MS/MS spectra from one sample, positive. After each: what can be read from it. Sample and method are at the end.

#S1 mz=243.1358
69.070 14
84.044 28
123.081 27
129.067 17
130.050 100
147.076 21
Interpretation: Likely formula C11H18N2O4 ([M+H]+, ion C11H19N2O4+). Likely class: Carboxylic acids and derivatives. Estimated probability 0.95. It comes off at 249 s. Collision energy 20.
Possible structures for C11H18N2O4 [M+H]+ (probability): 5-amino-2-(hex-2-enoylamino)-5-oxopentanoic acid, CCCC=CC(=O)NC(CCC(N)=O)C(=O)O (in silico) (19%) | something else (81%)
Fragment ions: 69.070 C5H9+ | 84.044 C4H6NO+ | 123.081 C8H11O+ | 129.067 C5H9N2O2+ | 130.050 C5H8NO3+ | 147.076 C5H11N2O3+

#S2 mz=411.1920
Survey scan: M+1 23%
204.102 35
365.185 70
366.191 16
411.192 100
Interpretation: The ion is C23H27N2O5+. Estimated probability 0.99. It comes off at 258 s. Collision energy 20.
Possible structures for C23H26N2O5 [M+H]+ (probability): COC(=O)CN1C(=O)C(NC(CCc2ccccc2)C(=O)O)CCc2ccccc21 (in silico) (11%) | something else (89%)
Fragment ions: 204.102 C12H14NO2+ | 365.185 C22H25N2O3+ | 411.192 C23H27N2O5+ (precursor)

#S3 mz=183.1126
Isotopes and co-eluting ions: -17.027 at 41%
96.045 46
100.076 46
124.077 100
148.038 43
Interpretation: The ion is C9H15N2O2+. Estimated probability 0.99. It comes off at 259 s. Collision energy 20.
Possible structures for C9H14N2O2 [M+H]+ (probability): CC(=O)NCCCN1CC=CC1=O (in silico) (14%) | something else (86%)
Fragment ions: 96.045 C5H6NO+ | 100.076 C5H10NO+ | 124.077 C7H10NO+

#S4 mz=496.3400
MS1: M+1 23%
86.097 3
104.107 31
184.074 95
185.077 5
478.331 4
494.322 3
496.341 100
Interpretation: Fragments are those of a lysophosphatidylcholine. Mass fits LPC 16:0, C24H50NO7P, as [M+H]+. The spectrum gives chain length, not branching or attachment site. It comes off at 261 s. Collision energy 20.
Fragment ions: 104.107 C5H14NO+ | 184.074 C5H15NO4P+ | 496.341 C24H51NO7P+ (precursor)

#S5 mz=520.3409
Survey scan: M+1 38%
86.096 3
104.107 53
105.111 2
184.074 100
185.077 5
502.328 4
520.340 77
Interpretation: [M+H]+ of LPC 18:2, C26H50NO7P (rule-based lipid annotation). It comes off at 262 s. Collision energy 20.
Fragment ions: 104.107 C5H14NO+ | 184.074 C5H15NO4P+ | 520.340 C26H51NO7P+ (precursor)

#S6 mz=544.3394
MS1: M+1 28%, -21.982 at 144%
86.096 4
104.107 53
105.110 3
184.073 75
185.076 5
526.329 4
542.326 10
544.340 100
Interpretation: [M+H]+ of LPC 20:4, C28H50NO7P. Estimated probability 0.90. It comes off at 262 s. Collision energy 20.
Fragment ions: 86.096 C5H12N+ | 104.107 C5H14NO+ | 184.073 C5H15NO4P+ | 526.329 C28H49NO6P+ | 544.340 C28H51NO7P+ (precursor)

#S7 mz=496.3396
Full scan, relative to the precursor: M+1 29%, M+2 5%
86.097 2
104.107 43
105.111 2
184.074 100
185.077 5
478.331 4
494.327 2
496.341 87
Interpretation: lysophosphatidylcholine; LPC 16:0; C24H50NO7P; [M+H]+. Branching and the place of the chain on the backbone are not determined. It comes off at 263 s. Collision energy 20.
Fragment ions: 104.107 C5H14NO+ | 478.331 C24H49NO6P+ | 496.341 C24H51NO7P+ (precursor)

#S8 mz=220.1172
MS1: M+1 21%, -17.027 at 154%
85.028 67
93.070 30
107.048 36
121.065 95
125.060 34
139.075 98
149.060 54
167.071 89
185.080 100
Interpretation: Likely formula C9H14O5 ([M+NH4]+, ion C9H18NO5+). Estimated probability 0.98. It comes off at 270 s. Collision energy 20.
Fragment ions: 85.028 C4H5O2+ | 93.070 C7H9+ | 107.048 C7H7O+ | 121.065 C8H9O+ | 125.060 C7H9O2+ | 139.075 C8H11O2+ | 149.060 C9H9O2+ | 167.071 C9H11O3+ | 185.080 C9H13O4+

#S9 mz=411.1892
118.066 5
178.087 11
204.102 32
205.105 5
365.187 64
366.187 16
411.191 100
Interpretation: Likely formula C23H26N2O5 ([M+H]+, ion C23H27N2O5+). Likely class: Carboxylic acids and derivatives. Estimated probability 1.00. It comes off at 276 s. Collision energy 20.
Possible structures for C23H26N2O5 [M+H]+ (probability): COC(=O)CN1C(=O)C(NC(CCc2ccccc2)C(=O)O)CCc2ccccc21 (in silico) (20%) | O=C(O)CN1C(=O)C(NC(CCc2ccccc2)C(=O)O)CCCc2ccccc21 (7%) | something else (73%)
Fragment ions: 118.066 C8H8N+ | 178.087 C10H12NO2+ | 204.102 C12H14NO2+ | 365.187 C22H25N2O3+ | 411.191 C23H27N2O5+ (precursor)

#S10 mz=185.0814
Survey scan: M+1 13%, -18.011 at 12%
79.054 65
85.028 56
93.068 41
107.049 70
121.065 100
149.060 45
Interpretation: The ion is C9H13O4+. Possibly formed in the source. Estimated probability 0.95. It comes off at 278 s. Collision energy 20.
Fragment ions: 79.054 C6H7+ | 85.028 C4H5O2+ | 93.068 C7H9+ | 107.049 C7H7O+ | 121.065 C8H9O+ | 149.060 C9H9O2+

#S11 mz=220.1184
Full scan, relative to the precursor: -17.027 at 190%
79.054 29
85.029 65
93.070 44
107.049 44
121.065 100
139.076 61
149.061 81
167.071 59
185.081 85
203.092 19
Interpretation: Likely formula C9H14O5 ([M+NH4]+, ion C9H18NO5+). Estimated probability 0.99. It comes off at 278 s. Collision energy 20.
Fragment ions: 79.054 C6H7+ | 85.029 C4H5O2+ | 93.070 C7H9+ | 107.049 C7H7O+ | 121.065 C8H9O+ | 139.076 C8H11O2+ | 149.061 C9H9O2+ | 167.071 C9H11O3+ | 185.081 C9H13O4+ | 203.092 C9H15O5+

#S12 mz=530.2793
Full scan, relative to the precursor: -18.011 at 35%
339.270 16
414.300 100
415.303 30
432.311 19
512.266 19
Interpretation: Likely formula C26H43NO8S ([M+H]+, ion C26H44NO8S+). Likely class: Steroids and steroid derivatives. Estimated probability 0.95. It comes off at 283 s. Collision energy 20.
Possible structures for C26H43NO8S [M+H]+ (probability): CC(CCC(=O)NCC(=O)O)C1CCC2C3C(O)CC4CC(OS(=O)(=O)O)CCC4(C)C3CCC12C (10%) | glycochenodeoxycholic acid 7-sulfate, CC(CCC(=O)NCC(=O)O)C1CCC2C3C(OS(=O)(=O)O)CC4CC(O)CCC4(C)C3CCC12C (3%) | glycodeoxycholic acid 3-sulfate, CC(CCC(=O)NCC(=O)O)C1CCC2C3CCC4CC(OS(=O)(=O)O)CCC4(C)C3CC(O)C12C (3%) | something else (84%)
Fragment ions: 432.311 C26H42NO4+ | 512.266 C26H42NO7S+

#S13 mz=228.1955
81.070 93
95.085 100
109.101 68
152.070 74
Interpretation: The ion is C13H26NO2+. Estimated probability 0.95. It comes off at 283 s. Collision energy 20.
Fragment ions: 81.070 C6H9+ | 95.085 C7H11+ | 109.101 C8H13+

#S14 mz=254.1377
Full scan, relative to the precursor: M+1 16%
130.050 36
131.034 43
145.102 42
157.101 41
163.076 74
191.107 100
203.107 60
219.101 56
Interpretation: The ion is C13H20NO4+. Likely class: Phenylpropanoic acids. Estimated probability 1.00. It comes off at 290 s. Collision energy 20.
Fragment ions: 131.034 C5H7O4+ | 145.102 C11H13+ | 157.101 C12H13+ | 163.076 C10H11O2+ | 191.107 C12H15O2+ | 219.101 C13H15O3+

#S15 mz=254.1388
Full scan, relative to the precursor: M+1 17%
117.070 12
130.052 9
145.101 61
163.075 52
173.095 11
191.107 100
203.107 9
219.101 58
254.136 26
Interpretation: Best structure, with high confidence: Ibuprofen carboxy acid, CC(Cc1ccc(C(C)C(=O)O)cc1)C(=O)O (C13H16O4, [M+NH4]+). Likely class: Phenylpropanoic acids. Estimated probability 0.99. It comes off at 293 s. Collision energy 20.
Possible structures for C13H16O4 [M+NH4]+ (probability): Ibuprofen carboxy acid, CC(Cc1ccc(C(C)C(=O)O)cc1)C(=O)O (99%) | something else (1%)
Fragment ions: 117.070 C9H9+ | 145.101 C11H13+ | 163.075 C10H11O2+ | 173.095 C12H13O+ | 191.107 C12H15O2+ | 219.101 C13H15O3+

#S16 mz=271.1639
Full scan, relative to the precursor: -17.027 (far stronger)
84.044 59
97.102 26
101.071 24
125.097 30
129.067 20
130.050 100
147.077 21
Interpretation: Likely formula C13H22N2O4 ([M+H]+, ion C13H23N2O4+). Likely class: Carboxylic acids and derivatives. Estimated probability 0.92. It comes off at 297 s. Collision energy 20.
Fragment ions: 84.044 C4H6NO+ | 97.102 C7H13+ | 101.071 C4H9N2O+ | 125.097 C8H13O+ | 129.067 C5H9N2O2+ | 130.050 C5H8NO3+ | 147.077 C5H11N2O3+

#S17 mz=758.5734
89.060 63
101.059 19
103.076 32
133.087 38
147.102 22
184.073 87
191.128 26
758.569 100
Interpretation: Fragments are those of a phosphatidylcholine. Mass fits PC 34:2, C42H80NO8P, as [M+H]+. Sum composition; the individual chains are not resolved. It comes off at 301 s. Collision energy 20.
Fragment ions: 101.059 C5H9O2+ | 103.076 C5H11O2+ | 147.102 C7H15O3+ | 184.073 C5H15NO4P+ | 191.128 C9H19O4+ | 758.569 C42H81NO8P+ (precursor)

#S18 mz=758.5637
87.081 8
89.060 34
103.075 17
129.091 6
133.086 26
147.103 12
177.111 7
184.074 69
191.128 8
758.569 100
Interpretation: Likely formula C42H80NO8P ([M+H]+, ion C42H81NO8P+). Likely class: Glycerophospholipids. Estimated probability 0.93. It comes off at 312 s. Collision energy 20.
Fragment ions: 87.081 C5H11O+ | 103.075 C5H11O2+ | 129.091 C7H13O2+ | 147.103 C7H15O3+ | 184.074 C5H15NO4P+ | 191.128 C9H19O4+ | 758.569 C42H81NO8P+ (precursor)

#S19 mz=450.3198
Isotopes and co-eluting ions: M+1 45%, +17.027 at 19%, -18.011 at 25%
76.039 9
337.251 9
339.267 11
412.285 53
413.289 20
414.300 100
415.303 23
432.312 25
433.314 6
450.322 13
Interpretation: C26H43NO5, [M+H]+: Glycoursodeoxycholic acid or an isomer (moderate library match). CC(CCC(=O)NCC(=O)O)C1CCC2C3C(O)CC4CC(O)CCC4(C)C3CCC12C Ambiguous: Glycohyodeoxycholic acid (CC(CCC(=O)NCC(=O)O)C1CCC2C3CC(O)C4CC(O)CCC4(C)C3CCC12C) fits too. Compound class: Lipids and lipid-like molecules > Steroids and steroid derivatives. It comes off at 313 s. Collision energy 20.
Fragment ions: 76.039 C2H6NO2+ | 339.267 C24H35O+ | 414.300 C26H40NO3+ | 432.312 C26H42NO4+ | 450.322 C26H44NO5+ (precursor)

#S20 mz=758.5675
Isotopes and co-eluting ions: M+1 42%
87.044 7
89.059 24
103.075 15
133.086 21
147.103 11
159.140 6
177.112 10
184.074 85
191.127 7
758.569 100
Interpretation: [M+H]+ of PC 34:2, C42H80NO8P (rule-based lipid annotation). Sum composition; the individual chains are not resolved. It comes off at 316 s. Collision energy 20.
Fragment ions: 87.044 C4H7O2+ | 103.075 C5H11O2+ | 147.103 C7H15O3+ | 159.140 C9H19O2+ | 184.074 C5H15NO4P+ | 191.127 C9H19O4+ | 758.569 C42H81NO8P+ (precursor)

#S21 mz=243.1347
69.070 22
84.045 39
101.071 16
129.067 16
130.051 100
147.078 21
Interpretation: Likely formula C11H18N2O4 ([M+H]+, ion C11H19N2O4+). Likely class: Carboxylic acids and derivatives. Estimated probability 0.73. It comes off at 317 s. Collision energy 20.
Fragment ions: 69.070 C5H9+ | 84.045 C4H6NO+ | 101.071 C4H9N2O+ | 129.067 C5H9N2O2+ | 130.051 C5H8NO3+ | 147.078 C5H11N2O3+

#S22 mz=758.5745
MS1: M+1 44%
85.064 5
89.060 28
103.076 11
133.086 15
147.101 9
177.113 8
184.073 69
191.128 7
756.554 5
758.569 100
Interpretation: Likely formula C42H80NO8P ([M+H]+, ion C42H81NO8P+). Likely class: Glycerophospholipids. Estimated probability 0.94. It comes off at 320 s. Collision energy 20.
Fragment ions: 85.064 C5H9O+ | 103.076 C5H11O2+ | 147.101 C7H15O3+ | 184.073 C5H15NO4P+ | 191.128 C9H19O4+ | 758.569 C42H81NO8P+ (precursor)

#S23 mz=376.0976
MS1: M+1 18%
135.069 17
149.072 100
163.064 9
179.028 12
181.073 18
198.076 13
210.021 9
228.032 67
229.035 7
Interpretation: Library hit: COc1ccc2[nH]c(S(=O)Cc3ncc(C(=O)O)c(OC)c3C)nc2c1; C17H17N3O5S; [M+H]+. No standard was run, so an isomer is possible. It comes off at 320 s. Collision energy 20.
Fragment ions: 149.072 C8H9N2O+ (piece *c1nc2cc(OC)ccc2[nH]1) | 179.028 C8H7N2OS+ | 198.076 C9H12NO4+ | 228.032 C9H10NO4S+ (piece *S(=O)Cc1ncc(C(=O)O)c(OC)c1C)

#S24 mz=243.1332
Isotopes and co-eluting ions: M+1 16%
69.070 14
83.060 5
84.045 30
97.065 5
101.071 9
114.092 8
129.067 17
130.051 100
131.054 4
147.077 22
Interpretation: Likely formula C11H18N2O4 ([M+H]+, ion C11H19N2O4+). Likely class: Carboxylic acids and derivatives. Estimated probability 0.77. It comes off at 322 s. Collision energy 20.
Fragment ions: 69.070 C5H9+ | 83.060 C4H7N2+ | 84.045 C4H6NO+ | 97.065 C6H9O+ | 101.071 C4H9N2O+ | 114.092 C6H12NO+ | 129.067 C5H9N2O2+ | 130.051 C5H8NO3+ | 147.077 C5H11N2O3+

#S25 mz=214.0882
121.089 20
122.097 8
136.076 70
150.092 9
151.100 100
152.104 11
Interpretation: Likely formula C10H15NO2S ([M+H]+, ion C10H16NO2S+). Likely class: Pyridines and derivatives. Estimated probability 0.97. It comes off at 326 s. Collision energy 20.
Possible structures for C10H15NO2S [M+H]+ (probability): 4-methoxy-3,5-dimethyl-2-(methylsulfinylmethyl)pyridine, COc1c(C)cnc(CS(C)=O)c1C (45%) | something else (55%)
Fragment ions: 122.097 C8H12N+ | 136.076 C8H10NO+ | 150.092 C9H12NO+

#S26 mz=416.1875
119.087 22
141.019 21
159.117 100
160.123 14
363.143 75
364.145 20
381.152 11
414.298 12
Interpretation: Likely formula C19H26O9 ([M+NH4]+, ion C19H30NO9+). Estimated probability 0.97. It comes off at 326 s. Collision energy 20.
Fragment ions: 119.087 C9H11+ | 141.019 C6H5O4+ | 159.117 C12H15+ | 363.143 C19H23O7+ | 381.152 C19H25O8+

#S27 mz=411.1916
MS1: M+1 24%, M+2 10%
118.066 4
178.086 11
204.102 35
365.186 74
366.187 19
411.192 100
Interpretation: Likely formula C23H26N2O5 ([M+H]+, ion C23H27N2O5+). Likely class: Carboxylic acids and derivatives. Estimated probability 1.00. It comes off at 329 s. Collision energy 20.
Possible structures for C23H26N2O5 [M+H]+ (probability): COC(=O)CN1C(=O)C(NC(CCc2ccccc2)C(=O)O)CCc2ccccc21 (in silico) (20%) | O=C(O)CN1C(=O)C(NC(CCc2ccccc2)C(=O)O)CCCc2ccccc21 (7%) | something else (73%)
Fragment ions: 118.066 C8H8N+ | 178.086 C10H12NO2+ | 204.102 C12H14NO2+ | 365.186 C22H25N2O3+ | 411.192 C23H27N2O5+ (precursor)

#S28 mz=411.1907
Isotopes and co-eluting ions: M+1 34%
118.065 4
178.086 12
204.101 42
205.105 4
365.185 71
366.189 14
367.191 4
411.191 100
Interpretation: Likely formula C23H26N2O5 ([M+H]+, ion C23H27N2O5+). Likely class: Carboxylic acids and derivatives. Estimated probability 1.00. It comes off at 332 s. Collision energy 20.
Possible structures for C23H26N2O5 [M+H]+ (probability): COC(=O)CN1C(=O)C(NC(CCc2ccccc2)C(=O)O)CCc2ccccc21 (in silico) (20%) | O=C(O)CN1C(=O)C(NC(CCc2ccccc2)C(=O)O)CCCc2ccccc21 (7%) | something else (73%)
Fragment ions: 118.065 C8H8N+ | 178.086 C10H12NO2+ | 204.101 C12H14NO2+ | 365.185 C22H25N2O3+ | 411.191 C23H27N2O5+ (precursor)

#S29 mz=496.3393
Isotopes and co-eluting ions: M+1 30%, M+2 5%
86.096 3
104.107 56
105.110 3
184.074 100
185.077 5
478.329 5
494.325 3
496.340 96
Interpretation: Level 3: LPC 16:0 | C24H50NO7P | [M+H]+. The spectrum gives chain length, not branching or attachment site. It comes off at 334 s. Collision energy 20.
Fragment ions: 104.107 C5H14NO+ | 184.074 C5H15NO4P+ | 478.329 C24H49NO6P+ | 496.340 C24H51NO7P+ (precursor)

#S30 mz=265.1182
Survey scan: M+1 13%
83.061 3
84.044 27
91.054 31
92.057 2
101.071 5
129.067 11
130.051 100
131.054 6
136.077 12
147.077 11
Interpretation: C13H16N2O4, seen as [M+H]+. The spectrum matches Phenylacetylglutamine, NC(=O)CCC(NC(=O)Cc1ccccc1)C(=O)O (MSI level 2). Belongs to Organic acids and derivatives > Carboxylic acids and derivatives. It comes off at 337 s. Collision energy 20.
Fragment ions: 83.061 C4H7N2+ | 84.044 C4H6NO+ | 91.054 C7H7+ benzyl/tropylium | 101.071 C4H9N2O+ | 129.067 C5H9N2O2+ | 130.051 C5H8NO3+ (piece *C(CCC(N)=O)C(=O)O) | 136.077 C8H10NO+ (piece *NC(=O)Cc1ccccc1) | 147.077 C5H11N2O3+ (piece *NC(CCC(N)=O)C(=O)O)

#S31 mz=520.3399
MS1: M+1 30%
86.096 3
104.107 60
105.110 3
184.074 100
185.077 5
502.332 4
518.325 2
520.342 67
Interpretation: LPC 18:2, C26H50NO7P, [M+H]+; lysophosphatidylcholine by its class-specific fragments. The chain is known only by its carbons and double bonds. It comes off at 337 s. Collision energy 20.
Fragment ions: 104.107 C5H14NO+ | 184.074 C5H15NO4P+ | 520.342 C26H51NO7P+ (precursor)

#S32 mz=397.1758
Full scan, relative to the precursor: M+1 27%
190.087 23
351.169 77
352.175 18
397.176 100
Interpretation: Benazeprilat, O=C(O)CN1C(=O)C(NC(CCc2ccccc2)C(=O)O)CCc2ccccc21 or a close isomer (C22H24N2O5, [M+H]+). Likely class: Carboxylic acids and derivatives. Estimated probability 0.97. It comes off at 347 s. Collision energy 20.
Possible structures for C22H24N2O5 [M+H]+ (probability): Benazeprilat, O=C(O)CN1C(=O)C(NC(CCc2ccccc2)C(=O)O)CCc2ccccc21 (97%) | something else (3%)
Fragment ions: 190.087 C11H12NO2+ | 351.169 C21H23N2O3+ | 397.176 C22H25N2O5+ (precursor)

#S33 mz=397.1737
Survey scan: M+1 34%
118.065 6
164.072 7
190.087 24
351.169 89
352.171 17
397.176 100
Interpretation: Benazeprilat, O=C(O)CN1C(=O)C(NC(CCc2ccccc2)C(=O)O)CCc2ccccc21 or a close isomer (C22H24N2O5, [M+H]+). Likely class: Carboxylic acids and derivatives. Estimated probability 0.98. It comes off at 349 s. Collision energy 20.
Possible structures for C22H24N2O5 [M+H]+ (probability): Benazeprilat, O=C(O)CN1C(=O)C(NC(CCc2ccccc2)C(=O)O)CCc2ccccc21 (98%) | something else (2%)
Fragment ions: 118.065 C8H8N+ | 164.072 C9H10NO2+ | 190.087 C11H12NO2+ | 351.169 C21H23N2O3+ | 397.176 C22H25N2O5+ (precursor)

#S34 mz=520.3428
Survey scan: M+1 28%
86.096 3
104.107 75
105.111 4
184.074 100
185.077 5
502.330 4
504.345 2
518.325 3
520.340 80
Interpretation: lysophosphatidylcholine; LPC 18:2; C26H50NO7P; [M+H]+. The chain is known only by its carbons and double bonds. It comes off at 353 s. Collision energy 20.
Fragment ions: 104.107 C5H14NO+ | 184.074 C5H15NO4P+ | 502.330 C26H49NO6P+ | 520.340 C26H51NO7P+ (precursor)

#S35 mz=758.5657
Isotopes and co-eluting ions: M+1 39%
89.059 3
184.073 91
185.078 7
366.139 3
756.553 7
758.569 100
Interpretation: Lipid: PC 34:2 (C42H80NO8P, [M+H]+). Sum composition; the individual chains are not resolved. It comes off at 365 s. Collision energy 20.
Fragment ions: 184.073 C5H15NO4P+ | 758.569 C42H81NO8P+ (precursor)

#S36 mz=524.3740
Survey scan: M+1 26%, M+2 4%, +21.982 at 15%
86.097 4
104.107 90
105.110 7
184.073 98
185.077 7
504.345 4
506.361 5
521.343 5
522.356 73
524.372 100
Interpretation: lysophosphatidylcholine; LPC 18:0; C26H54NO7P; [M+H]+. The spectrum gives chain length, not branching or attachment site. It comes off at 374 s. Collision energy 20.
Fragment ions: 104.107 C5H14NO+ | 184.073 C5H15NO4P+ | 506.361 C26H53NO6P+ | 524.372 C26H55NO7P+ (precursor)

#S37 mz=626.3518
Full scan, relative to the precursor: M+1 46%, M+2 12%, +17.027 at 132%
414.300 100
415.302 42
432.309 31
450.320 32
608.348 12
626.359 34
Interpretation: Likely formula C32H51NO11 ([M+H]+, ion C32H52NO11+). Likely class: Steroids and steroid derivatives. Estimated probability 0.94. It comes off at 398 s. Collision energy 20.
Possible structures for C32H51NO11 [M+H]+ (probability): CC(CCC(=O)NCC(=O)O)C1CCC2C3CCC4CC(OC5OC(C(=O)O)C(O)C(O)C5O)CCC4(C)C3CC(O)C12C (in silico) (17%) | Glycochenodeoxycholic acid 3-glucuronide, CC(CCC(=O)NCC(=O)O)C1CCC2C3C(O)CC4CC(OC5OC(C(=O)O)C(O)C(O)C5O)CCC4(C)C3CCC12C (15%) | something else (68%)
Fragment ions: 414.300 C26H40NO3+ | 432.309 C26H42NO4+ | 450.320 C26H44NO5+ | 608.348 C32H50NO10+ | 626.359 C32H52NO11+ (precursor)

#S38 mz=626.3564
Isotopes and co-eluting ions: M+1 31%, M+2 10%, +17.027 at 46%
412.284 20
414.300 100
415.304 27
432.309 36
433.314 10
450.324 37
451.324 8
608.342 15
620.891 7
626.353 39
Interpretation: Likely formula C32H51NO11 ([M+H]+, ion C32H52NO11+). Likely class: Steroids and steroid derivatives. Estimated probability 0.93. It comes off at 409 s. Collision energy 20.
Possible structures for C32H51NO11 [M+H]+ (probability): CC(CCC(=O)NCC(=O)O)C1CCC2C3CCC4CC(OC5OC(C(=O)O)C(O)C(O)C5O)CCC4(C)C3CC(O)C12C (in silico) (17%) | Glycochenodeoxycholic acid 3-glucuronide, CC(CCC(=O)NCC(=O)O)C1CCC2C3C(O)CC4CC(OC5OC(C(=O)O)C(O)C(O)C5O)CCC4(C)C3CCC12C (15%) | something else (68%)
Fragment ions: 412.284 C26H38NO3+ | 414.300 C26H40NO3+ | 450.324 C26H44NO5+ | 608.342 C32H50NO10+ | 626.353 C32H52NO11+ (precursor)

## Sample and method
Organism: Homo sapiens
Acquired on: Bruker Impact II QqTOF
Sample: method: HILIC; SeQuant ZIC-pHILIC Column; Bruker Impact II QqTOF; clinical group: compensated NAFLD-related cirrhosis; material: serum; chromatography: HILIC; SeQuant ZIC-pHILIC Column
Title: Cirrhosis-related metabolomics study
